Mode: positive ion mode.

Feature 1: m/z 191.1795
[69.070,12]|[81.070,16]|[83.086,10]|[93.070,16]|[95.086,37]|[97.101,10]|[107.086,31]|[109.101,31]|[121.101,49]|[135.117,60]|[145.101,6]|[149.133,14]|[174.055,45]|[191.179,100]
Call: The ion is C14H23+. (p = 1.00). RT = 4.5 min.
Annotated peaks: 191.179 C14H23+ (precursor); 149.133 C11H17+ loss of C3H6; 135.117 C10H15+ loss of C4H8; 109.101 C8H13+ loss of C6H10; 107.086 C8H11+ loss of C6H12; 97.101 C7H13+ loss of C7H10; 95.086 C7H11+ loss of C7H12; 93.070 C7H9+ loss of C7H14; 83.086 C6H11+; 81.070 C6H9+; 69.070 C5H9+

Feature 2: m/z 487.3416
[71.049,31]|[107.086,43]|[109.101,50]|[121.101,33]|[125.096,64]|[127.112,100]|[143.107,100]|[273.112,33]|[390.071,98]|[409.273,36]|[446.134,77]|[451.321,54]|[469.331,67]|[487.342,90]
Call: The ion is C30H47O5+. (p = 1.00). RT = 4.1 min.
Annotated peaks: 487.342 C30H47O5+ (precursor); 469.331 C30H45O4+ loss of H2O; 451.321 C30H43O3+ loss of 2 H2O; 409.273 C27H37O3+ loss of C3H10O2; 273.112 C16H17O4+; 143.107 C8H15O2+; 127.112 C8H15O+; 125.096 C8H13O+; 109.101 C8H13+; 107.086 C8H11+; 71.049 C4H7O+

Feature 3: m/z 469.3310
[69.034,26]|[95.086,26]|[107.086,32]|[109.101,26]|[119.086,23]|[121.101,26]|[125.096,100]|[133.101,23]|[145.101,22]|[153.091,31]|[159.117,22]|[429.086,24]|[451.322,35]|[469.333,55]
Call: The ion is C30H45O4+. (p = 1.00). RT = 4.4 min.
Annotated peaks: 469.333 C30H45O4+ (precursor); 159.117 C12H15+; 153.091 C9H13O2+; 145.101 C11H13+; 133.101 C10H13+; 125.096 C8H13O+; 119.086 C9H11+; 109.101 C8H13+; 107.086 C8H11+; 95.086 C7H11+; 69.034 C4H5O+

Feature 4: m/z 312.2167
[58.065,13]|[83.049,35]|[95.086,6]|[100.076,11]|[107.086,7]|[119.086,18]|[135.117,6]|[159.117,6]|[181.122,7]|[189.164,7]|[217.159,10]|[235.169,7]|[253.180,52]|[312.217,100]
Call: The ion is C17H30NO4+. (p = 0.99). RT = 4.2 min.
Annotated peaks: 312.217 C17H30NO4+ (precursor); 253.180 C15H25O3+ loss of C2H5NO; 235.169 C15H23O2+ loss of C2H7NO2; 217.159 C15H21O+ loss of C2H9NO3; 189.164 C14H21+; 181.122 C11H17O2+; 159.117 C12H15+; 135.117 C10H15+; 119.086 C9H11+; 107.086 C8H11+; 95.086 C7H11+; 83.049 C5H7O+

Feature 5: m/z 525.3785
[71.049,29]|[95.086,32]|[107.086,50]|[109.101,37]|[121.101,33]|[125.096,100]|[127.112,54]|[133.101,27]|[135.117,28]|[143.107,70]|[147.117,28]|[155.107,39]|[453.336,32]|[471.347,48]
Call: C30H53O7+; most likely C30H52O7 as [M+H]+. No structure assigned. Class: Prenol lipids. (p = 0.96). RT = 5.3 min.
Annotated peaks: 471.347 C30H47O4+ loss of 3 H2O; 453.336 C30H45O3+ loss of H8O4; 155.107 C9H15O2+; 147.117 C11H15+; 143.107 C8H15O2+; 135.117 C10H15+; 133.101 C10H13+; 127.112 C8H15O+; 125.096 C8H13O+; 109.101 C8H13+; 107.086 C8H11+; 95.086 C7H11+; 71.049 C4H7O+
Possible structures for C30H52O7 [M+H]+ (probability): 8% Pseudodehydrothyrsiferol, C=C(CCC(O)C1(C)CCC(C(C)(C)O)O1)C1CCC2OC(C3(C)CCC(C(C)(C)O)O3)CCC2(C)O1; 3% CC(CO)C1CCC(C)(C2CCC(C)(C3CCC(C4(C)CCC(C5(C)CCC(C(C)(C)O)O5)O4)O3)O2)O1; 89% not listed

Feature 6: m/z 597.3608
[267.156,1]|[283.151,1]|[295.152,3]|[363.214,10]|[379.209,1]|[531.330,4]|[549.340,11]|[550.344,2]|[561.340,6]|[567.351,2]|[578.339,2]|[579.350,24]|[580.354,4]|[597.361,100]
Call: C30H54NaO10+; most likely C30H54O10 as [M+Na]+. No structure assigned. (p = 0.96). RT = 4.5 min.
Annotated peaks: 597.361 C30H54NaO10+ (precursor); 579.350 C30H52NaO9+ loss of H2O; 567.351 C29H52NaO9+ loss of CH2O; 549.340 C29H50NaO8+ loss of CH4O2; 379.209 C19H32NaO6+; 363.214 C19H32NaO5+; 295.152 C14H24NaO5+; 283.151 C13H24NaO5+; 267.156 C13H24NaO4+

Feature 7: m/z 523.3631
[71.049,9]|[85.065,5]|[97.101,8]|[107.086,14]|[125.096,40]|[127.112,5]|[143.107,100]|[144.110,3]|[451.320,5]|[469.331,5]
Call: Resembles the [M+H]+ spectrum of Cycloastragenol (CC(C)(O)C1CCC(C)(C2C(O)CC3(C)C4CC(O)C5C(C)(C)C(O)CCC56CC46CCC23C)O1, m/z 491.3731); the precursor differs by +O2. (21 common, 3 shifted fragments) That gives C30H50O7 ([M+H]+). Likely change: two more oxygens. Treat the relationship as a lead only. RT = 4.2 min.
Annotated peaks: 469.331 C30H45O4+ loss of 3 H2O; 451.320 C30H43O3+ loss of H8O4; 143.107 C8H15O2+; 127.112 C8H15O+; 125.096 C8H13O+; 107.086 C8H11+; 97.101 C7H13+; 85.065 C5H9O+; 71.049 C4H7O+

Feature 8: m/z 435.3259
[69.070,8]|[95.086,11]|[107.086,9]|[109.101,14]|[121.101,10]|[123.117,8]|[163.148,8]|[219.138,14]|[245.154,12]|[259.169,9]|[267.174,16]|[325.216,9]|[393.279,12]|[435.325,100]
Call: The ion is C30H43O2+. (p = 0.99). RT = 4.6 min.
Annotated peaks: 435.325 C30H43O2+ (precursor); 393.279 C27H37O2+ loss of C3H6; 325.216 C22H29O2+; 267.174 C19H23O+; 259.169 C17H23O2+; 245.154 C16H21O2+; 219.138 C14H19O2+; 163.148 C12H19+; 123.117 C9H15+; 109.101 C8H13+; 107.086 C8H11+; 95.086 C7H11+; 69.070 C5H9+

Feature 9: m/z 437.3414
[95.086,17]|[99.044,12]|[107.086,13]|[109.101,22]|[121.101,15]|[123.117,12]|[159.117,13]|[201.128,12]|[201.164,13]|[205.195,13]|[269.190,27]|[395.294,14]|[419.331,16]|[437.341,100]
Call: The ion is C30H45O2+. (p = 1.00). RT = 5.0 min.
Annotated peaks: 437.341 C30H45O2+ (precursor); 419.331 C30H43O+ loss of H2O; 395.294 C27H39O2+ loss of C3H6; 269.190 C19H25O+; 205.195 C15H25+; 201.164 C15H21+; 201.128 C14H17O+; 159.117 C12H15+; 123.117 C9H15+; 109.101 C8H13+; 107.086 C8H11+; 99.044 C5H7O2+; 95.086 C7H11+

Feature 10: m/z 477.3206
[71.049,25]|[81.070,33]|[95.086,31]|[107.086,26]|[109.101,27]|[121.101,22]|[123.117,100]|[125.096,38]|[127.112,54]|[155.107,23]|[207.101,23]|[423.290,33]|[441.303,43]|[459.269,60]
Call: The ion is C28H45O6+. (p = 0.98). RT = 5.2 min.
Annotated peaks: 423.290 C28H39O3+ loss of 3 H2O; 207.101 C12H15O3+; 155.107 C9H15O2+; 127.112 C8H15O+; 125.096 C8H13O+; 123.117 C9H15+; 109.101 C8H13+; 107.086 C8H11+; 95.086 C7H11+; 81.070 C6H9+; 71.049 C4H7O+

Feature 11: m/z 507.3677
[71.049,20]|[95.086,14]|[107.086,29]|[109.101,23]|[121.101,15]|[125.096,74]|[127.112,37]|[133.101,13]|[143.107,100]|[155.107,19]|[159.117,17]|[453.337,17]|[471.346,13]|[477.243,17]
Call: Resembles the [M+H]+ spectrum of Cycloastragenol (CC(C)(O)C1CCC(C)(C2C(O)CC3(C)C4CC(O)C5C(C)(C)C(O)CCC56CC46CCC23C)O1, m/z 491.3731); the precursor differs by +O. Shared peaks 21, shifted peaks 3. Formula C30H50O6, [M+H]+. The formula is firmer than the structure. RT = 4.6 min.
Annotated peaks: 453.337 C30H45O3+ loss of 3 H2O; 159.117 C12H15+; 143.107 C8H15O2+; 133.101 C10H13+; 127.112 C8H15O+; 125.096 C8H13O+; 109.101 C8H13+; 107.086 C8H11+; 95.086 C7H11+; 71.049 C4H7O+

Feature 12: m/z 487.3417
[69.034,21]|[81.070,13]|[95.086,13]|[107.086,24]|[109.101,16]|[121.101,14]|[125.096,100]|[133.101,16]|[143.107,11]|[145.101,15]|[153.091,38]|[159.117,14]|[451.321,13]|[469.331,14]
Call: The ion is C30H47O5+. Class: Prenol lipids. (p = 1.00). RT = 4.6 min.
Annotated peaks: 469.331 C30H45O4+ loss of H2O; 451.321 C30H43O3+ loss of 2 H2O; 159.117 C12H15+; 153.091 C9H13O2+; 145.101 C11H13+; 143.107 C8H15O2+; 133.101 C10H13+; 125.096 C8H13O+; 109.101 C8H13+; 107.086 C8H11+; 95.086 C7H11+; 81.070 C6H9+; 69.034 C4H5O+

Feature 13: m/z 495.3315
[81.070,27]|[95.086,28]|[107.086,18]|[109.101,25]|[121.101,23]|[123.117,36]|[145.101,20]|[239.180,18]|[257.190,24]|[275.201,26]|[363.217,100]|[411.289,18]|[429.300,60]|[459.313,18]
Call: The ion is C28H47O7+. (p = 0.95). RT = 4.9 min.
Annotated peaks: 429.300 C27H41O4+ loss of CH6O3; 411.289 C27H39O3+ loss of CH8O4; 363.217 C21H31O5+; 275.201 C18H27O2+; 257.190 C18H25O+; 239.180 C18H23+; 145.101 C11H13+; 123.117 C9H15+; 109.101 C8H13+; 107.086 C8H11+; 95.086 C7H11+; 81.070 C6H9+

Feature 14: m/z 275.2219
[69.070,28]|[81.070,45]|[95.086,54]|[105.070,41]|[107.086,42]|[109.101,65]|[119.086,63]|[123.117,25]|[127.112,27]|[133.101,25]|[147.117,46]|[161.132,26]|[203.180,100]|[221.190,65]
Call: C15H31O4+; most likely C15H30O4 as [M+H]+. No structure assigned. (p = 0.98). RT = 4.1 min.
Annotated peaks: 221.190 C15H25O+ loss of 3 H2O; 203.180 C15H23+ loss of H8O4; 161.132 C12H17+; 147.117 C11H15+; 133.101 C10H13+; 127.112 C8H15O+; 123.117 C9H15+; 119.086 C9H11+; 109.101 C8H13+; 107.086 C8H11+; 105.070 C8H9+; 95.086 C7H11+; 81.070 C6H9+; 69.070 C5H9+

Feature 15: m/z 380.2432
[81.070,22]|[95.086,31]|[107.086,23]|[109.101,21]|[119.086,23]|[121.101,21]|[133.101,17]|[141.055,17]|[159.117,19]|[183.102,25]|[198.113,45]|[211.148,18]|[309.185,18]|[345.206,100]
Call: The ion is C21H34NO5+. (p = 0.99). RT = 4.9 min.
Annotated peaks: 345.206 C21H29O4+ loss of H2O + NH3; 309.185 C21H25O2+ loss of H9NO3; 198.113 C10H16NO3+; 183.102 C10H15O3+; 159.117 C12H15+; 141.055 C7H9O3+; 133.101 C10H13+; 119.086 C9H11+; 109.101 C8H13+; 107.086 C8H11+; 95.086 C7H11+; 81.070 C6H9+

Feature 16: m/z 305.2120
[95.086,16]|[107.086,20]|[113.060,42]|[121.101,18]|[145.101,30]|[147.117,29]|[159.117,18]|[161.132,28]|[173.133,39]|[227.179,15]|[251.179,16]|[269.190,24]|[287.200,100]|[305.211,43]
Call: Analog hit: Muricholic acid | CC(CCC(=O)O)C1CCC2C3C(O)C(O)C4CC(O)CCC4(C)C3CCC12C | [M+H-2H2O]+ | delta -68.0626 | -C5H8. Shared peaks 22, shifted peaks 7. Ion formula C19H29O3+. The formula is firmer than the structure. RT = 5.5 min.
Annotated peaks: 305.211 C19H29O3+ (precursor); 287.200 C19H27O2+ loss of H2O; 269.190 C19H25O+ loss of 2 H2O; 251.179 C19H23+ loss of 3 H2O; 227.179 C17H23+ loss of C2H6O3; 173.133 C13H17+; 161.132 C12H17+; 159.117 C12H15+; 147.117 C11H15+; 145.101 C11H13+; 113.060 C6H9O2+; 107.086 C8H11+; 95.086 C7H11+

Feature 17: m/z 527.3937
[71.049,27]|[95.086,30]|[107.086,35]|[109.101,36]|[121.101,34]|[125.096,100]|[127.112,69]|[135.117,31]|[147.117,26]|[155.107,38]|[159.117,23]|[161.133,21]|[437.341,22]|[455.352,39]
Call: C30H55O7+; most likely C30H54O7 as [M+H]+. No structure assigned. Class: Prenol lipids. (p = 0.93). RT = 4.8 min.
Annotated peaks: 455.352 C30H47O3+ loss of H8O4; 437.341 C30H45O2+ loss of H10O5; 161.133 C12H17+; 159.117 C12H15+; 155.107 C9H15O2+; 147.117 C11H15+; 135.117 C10H15+; 127.112 C8H15O+; 125.096 C8H13O+; 109.101 C8H13+; 107.086 C8H11+; 95.086 C7H11+; 71.049 C4H7O+

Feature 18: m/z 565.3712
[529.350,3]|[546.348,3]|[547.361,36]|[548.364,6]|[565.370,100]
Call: C30H54NaO8+; most likely C30H54O8 as [M+Na]+. No structure assigned. Class: Prenol lipids. (p = 0.86). RT = 4.7 min.
Annotated peaks: 565.370 C30H54NaO8+ (precursor); 547.361 C30H52NaO7+ loss of H2O

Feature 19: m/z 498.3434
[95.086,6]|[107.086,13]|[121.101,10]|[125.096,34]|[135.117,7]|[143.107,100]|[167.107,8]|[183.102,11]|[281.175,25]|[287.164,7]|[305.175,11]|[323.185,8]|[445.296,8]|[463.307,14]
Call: C27H48NO7+; most likely C27H44O7 as [M+NH4]+. No structure assigned. Class: Prenol lipids. (p = 0.93). RT = 5.1 min.
Annotated peaks: 445.296 C27H41O5+ loss of 2 H2O + NH3; 323.185 C18H27O5+; 281.175 C16H25O4+; 183.102 C10H15O3+; 167.107 C10H15O2+; 143.107 C8H15O2+; 135.117 C10H15+; 125.096 C8H13O+; 107.086 C8H11+; 95.086 C7H11+

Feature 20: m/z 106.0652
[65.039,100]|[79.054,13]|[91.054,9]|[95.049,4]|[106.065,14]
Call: Ion formula probably C7H8N+. (p = 0.74). RT = 4.7 min.
Annotated peaks: 106.065 C7H8N+ (precursor); 79.054 C6H7+ loss of HCN; 65.039 C5H5+ loss of C2H3N

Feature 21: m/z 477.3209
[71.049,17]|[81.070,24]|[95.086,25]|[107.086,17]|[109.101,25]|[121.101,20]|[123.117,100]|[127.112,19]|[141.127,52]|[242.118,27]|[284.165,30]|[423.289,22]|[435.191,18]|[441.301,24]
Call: The ion is C28H45O6+. (p = 0.98). RT = 5.6 min.
Annotated peaks: 441.301 C28H41O4+ loss of 2 H2O; 423.289 C28H39O3+ loss of 3 H2O; 141.127 C9H17O+; 127.112 C8H15O+; 123.117 C9H15+; 109.101 C8H13+; 107.086 C8H11+; 95.086 C7H11+; 81.070 C6H9+; 71.049 C4H7O+

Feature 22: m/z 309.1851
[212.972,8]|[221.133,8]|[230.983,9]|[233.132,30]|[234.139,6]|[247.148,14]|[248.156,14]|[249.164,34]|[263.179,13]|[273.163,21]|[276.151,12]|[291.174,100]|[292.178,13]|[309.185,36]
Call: The ion is C21H25O2+. (p = 1.00). RT = 5.2 min.
Annotated peaks: 309.185 C21H25O2+ (precursor); 291.174 C21H23O+ loss of H2O; 276.151 C20H20O+•; 263.179 C20H23+ loss of CH2O2; 249.164 C19H21+ loss of C2H4O2; 248.156 C19H20+•; 247.148 C19H19+ loss of C2H6O2; 233.132 C18H17+ loss of C3H8O2; 221.133 C17H17+ loss of C4H8O2

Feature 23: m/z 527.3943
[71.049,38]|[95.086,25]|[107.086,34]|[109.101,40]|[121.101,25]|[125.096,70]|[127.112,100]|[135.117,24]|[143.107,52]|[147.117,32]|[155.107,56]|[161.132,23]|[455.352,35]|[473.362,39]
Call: C30H55O7+; most likely C30H54O7 as [M+H]+. No structure assigned. Class: Prenol lipids. (p = 0.93). RT = 5.5 min.
Annotated peaks: 473.362 C30H49O4+ loss of 3 H2O; 455.352 C30H47O3+ loss of H8O4; 161.132 C12H17+; 155.107 C9H15O2+; 147.117 C11H15+; 143.107 C8H15O2+; 135.117 C10H15+; 127.112 C8H15O+; 125.096 C8H13O+; 109.101 C8H13+; 107.086 C8H11+; 95.086 C7H11+; 71.049 C4H7O+

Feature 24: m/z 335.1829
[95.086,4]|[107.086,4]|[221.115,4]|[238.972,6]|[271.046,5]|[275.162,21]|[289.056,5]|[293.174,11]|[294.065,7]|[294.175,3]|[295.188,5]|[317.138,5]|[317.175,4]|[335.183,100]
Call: The ion is C17H28NaO5+. (p = 0.93). RT = 4.1 min.
Annotated peaks: 335.183 C17H28NaO5+ (precursor); 275.162 C15H24NaO3+ loss of C2H4O2; 221.115 C11H18NaO3+; 107.086 C8H11+; 95.086 C7H11+
Possible structures for C17H28O5 [M+Na]+ (probability): 10% Dihydrobotrydial, CC(=O)OC1CC(C)C2C(O)OCC3(C)CC(C)(C)C1C23O; 90% not listed

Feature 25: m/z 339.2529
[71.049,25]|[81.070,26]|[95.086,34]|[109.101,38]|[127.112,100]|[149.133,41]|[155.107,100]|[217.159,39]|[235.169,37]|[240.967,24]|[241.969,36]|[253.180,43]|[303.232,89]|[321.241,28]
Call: The ion is C20H35O4+. (p = 1.00). RT = 4.6 min.
Annotated peaks: 303.232 C20H31O2+ loss of 2 H2O; 253.180 C15H25O3+ loss of C5H10O; 235.169 C15H23O2+; 155.107 C9H15O2+; 149.133 C11H17+; 127.112 C8H15O+; 109.101 C8H13+; 95.086 C7H11+; 81.070 C6H9+; 71.049 C4H7O+

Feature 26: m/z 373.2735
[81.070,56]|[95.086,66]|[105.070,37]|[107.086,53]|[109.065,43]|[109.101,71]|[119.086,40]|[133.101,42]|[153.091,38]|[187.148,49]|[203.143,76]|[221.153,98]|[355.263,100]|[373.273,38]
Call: The ion is C24H37O3+. (p = 0.99). RT = 5.3 min.
Annotated peaks: 373.273 C24H37O3+ (precursor); 355.263 C24H35O2+ loss of H2O; 221.153 C14H21O2+; 203.143 C14H19O+; 187.148 C14H19+; 153.091 C9H13O2+; 133.101 C10H13+; 119.086 C9H11+; 109.101 C8H13+; 109.065 C7H9O+; 107.086 C8H11+; 105.070 C8H9+; 95.086 C7H11+; 81.070 C6H9+

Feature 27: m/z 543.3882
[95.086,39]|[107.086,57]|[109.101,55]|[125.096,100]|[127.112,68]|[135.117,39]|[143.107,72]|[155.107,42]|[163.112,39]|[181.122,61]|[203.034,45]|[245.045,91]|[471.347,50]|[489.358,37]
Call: The ion is C30H55O8+. This ion alone may not settle the call. (p = 0.90). RT = 5.1 min.
Annotated peaks: 489.358 C30H49O5+ loss of 3 H2O; 471.347 C30H47O4+ loss of H8O4; 203.034 C11H7O4+; 181.122 C11H17O2+; 163.112 C11H15O+; 155.107 C9H15O2+; 143.107 C8H15O2+; 135.117 C10H15+; 127.112 C8H15O+; 125.096 C8H13O+; 109.101 C8H13+; 107.086 C8H11+; 95.086 C7H11+

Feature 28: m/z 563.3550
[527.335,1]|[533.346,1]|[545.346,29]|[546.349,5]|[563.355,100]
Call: C30H52NaO8+; most likely C30H52O8 as [M+Na]+. No structure assigned. Class: Prenol lipids. (p = 0.98). RT = 4.9 min.
Annotated peaks: 563.355 C30H52NaO8+ (precursor); 545.346 C30H50NaO7+ loss of H2O; 533.346 C29H50NaO7+ loss of CH2O

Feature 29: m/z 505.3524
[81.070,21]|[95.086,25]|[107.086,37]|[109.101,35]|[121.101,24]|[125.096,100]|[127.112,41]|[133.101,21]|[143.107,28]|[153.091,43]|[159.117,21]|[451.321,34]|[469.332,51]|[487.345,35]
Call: The ion is C30H49O6+. Class: Prenol lipids. (p = 1.00). RT = 4.4 min.
Annotated peaks: 469.332 C30H45O4+ loss of 2 H2O; 451.321 C30H43O3+ loss of 3 H2O; 159.117 C12H15+; 153.091 C9H13O2+; 143.107 C8H15O2+; 133.101 C10H13+; 127.112 C8H15O+; 125.096 C8H13O+; 109.101 C8H13+; 107.086 C8H11+; 95.086 C7H11+; 81.070 C6H9+

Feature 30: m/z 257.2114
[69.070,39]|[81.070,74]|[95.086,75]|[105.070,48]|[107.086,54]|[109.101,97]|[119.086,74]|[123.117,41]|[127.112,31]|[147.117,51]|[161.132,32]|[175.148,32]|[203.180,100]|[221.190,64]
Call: C15H29O3+; most likely C15H28O3 as [M+H]+. No structure assigned. Class: Prenol lipids. (p = 0.93). RT = 4.1 min.
Annotated peaks: 221.190 C15H25O+ loss of 2 H2O; 203.180 C15H23+ loss of 3 H2O; 175.148 C13H19+ loss of C2H10O3; 161.132 C12H17+ loss of C3H12O3; 127.112 C8H15O+; 123.117 C9H15+; 119.086 C9H11+; 109.101 C8H13+; 107.086 C8H11+; 105.070 C8H9+; 95.086 C7H11+; 81.070 C6H9+; 69.070 C5H9+

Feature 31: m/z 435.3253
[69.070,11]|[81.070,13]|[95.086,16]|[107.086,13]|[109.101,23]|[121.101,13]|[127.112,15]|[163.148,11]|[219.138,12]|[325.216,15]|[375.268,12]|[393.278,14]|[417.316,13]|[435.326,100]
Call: The ion is C30H43O2+. (p = 0.96). RT = 5.2 min.
Annotated peaks: 435.326 C30H43O2+ (precursor); 417.316 C30H41O+ loss of H2O; 393.278 C27H37O2+ loss of C3H6; 375.268 C27H35O+ loss of C3H8O; 325.216 C22H29O2+; 219.138 C14H19O2+; 163.148 C12H19+; 127.112 C8H15O+; 109.101 C8H13+; 107.086 C8H11+; 95.086 C7H11+; 81.070 C6H9+; 69.070 C5H9+

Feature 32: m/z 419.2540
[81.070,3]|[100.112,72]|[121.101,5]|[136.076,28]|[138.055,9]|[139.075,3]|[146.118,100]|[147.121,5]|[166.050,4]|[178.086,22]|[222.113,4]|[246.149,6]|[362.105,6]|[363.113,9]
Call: Ion formula probably C23H35N2O5+. (p = 0.61). RT = 5.4 min.
Annotated peaks: 246.149 C15H20NO2+; 178.086 C10H12NO2+; 146.118 C7H16NO2+; 138.055 C7H8NO2+; 136.076 C8H10NO+; 100.112 C6H14N+

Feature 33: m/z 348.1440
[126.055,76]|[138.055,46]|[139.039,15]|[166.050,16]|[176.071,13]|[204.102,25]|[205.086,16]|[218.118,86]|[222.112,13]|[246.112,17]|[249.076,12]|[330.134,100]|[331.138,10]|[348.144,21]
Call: C18H22NO6+; most likely C18H21NO6 as [M+H]+. No structure assigned. (p = 0.99). RT = 4.1 min.
Annotated peaks: 348.144 C18H22NO6+ (precursor); 330.134 C18H20NO5+ loss of H2O; 249.076 C13H13O5+ loss of C5H9NO; 246.112 C14H16NO3+; 222.112 C12H16NO3+; 218.118 C13H16NO2+; 205.086 C12H13O3+; 204.102 C12H14NO2+; 176.071 C10H10NO2+; 166.050 C8H8NO3+; 139.039 C7H7O3+; 138.055 C7H8NO2+; 126.055 C6H8NO2+

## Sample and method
Source: Alternaria
Instrument: Q Exactive
Time: 3 weeks
Extract: ethyl acetate
Method: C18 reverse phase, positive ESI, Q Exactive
Material: fungal culture extract
Data set: Chemical and Genetic Fungal Diversity
Keywords: LCMS, ALTERNARIA
